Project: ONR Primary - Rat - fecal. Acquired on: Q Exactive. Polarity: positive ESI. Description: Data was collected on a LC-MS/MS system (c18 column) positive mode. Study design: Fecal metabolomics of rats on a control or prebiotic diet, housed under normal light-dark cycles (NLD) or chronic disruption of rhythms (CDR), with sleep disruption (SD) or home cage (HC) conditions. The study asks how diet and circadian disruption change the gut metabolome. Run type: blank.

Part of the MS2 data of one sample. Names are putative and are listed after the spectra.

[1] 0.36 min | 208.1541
TALL at m/z 208.154 [precursor]; 146.118 [C7H16NO2+]; 84.960.
MEDIUM at m/z 70.065 [C4H8N+].
SHORT at m/z 150.112 [C6H16NO3+]; 88.076 [C4H10NO+]; 59.050 [C3H7O+]; 190.952; 143.997; 125.986; 132.102 [C6H14NO2+]; 96.081 [C6H10N+]; 172.943; 74.060 [C3H8NO+]; 102.970; 147.121; 55.055; 86.097.
[2] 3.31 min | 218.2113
TALL at m/z 218.211 [precursor].
MEDIUM at m/z 88.076; 200.201 [C12H26NO+].
SHORT at m/z 106.086; 172.942; 153.936; 190.953; 102.092; 176.971; 70.065; 192.993; 57.930.
[3] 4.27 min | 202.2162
TALL at m/z 202.216 [precursor].
MEDIUM at m/z 62.061 [C2H8NO+]; 184.206 [C12H26N+].
SHORT at m/z 119.957; 156.975.
[4] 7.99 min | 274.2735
TALL at m/z 274.274 [precursor].
MEDIUM at m/z 88.076 [C4H10NO+].
SHORT at m/z 70.065 [C4H8N+]; 256.264 [C16H34NO+]; 100.932; 98.023; 59.890.

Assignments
1 (208.1541): Ion formula C9H22NO4+; adduct and structure open.
2 (218.2113): Ion formula C12H28NO2+; adduct and structure open.
3 (202.2162): Ion formula C12H28NO+; adduct and structure open.
4 (274.2735): Ion formula C16H36NO2+; adduct and structure open.
Candidates, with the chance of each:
  Palmitic acid, CCCCCCCCCCCCCCCC(=O)O as [M+NH4]+ (0.30)
  Lauryldiethanolamine, CCCCCCCCCCCCN(CCO)CCO as [M+H]+ (0.27)
  other (0.43)
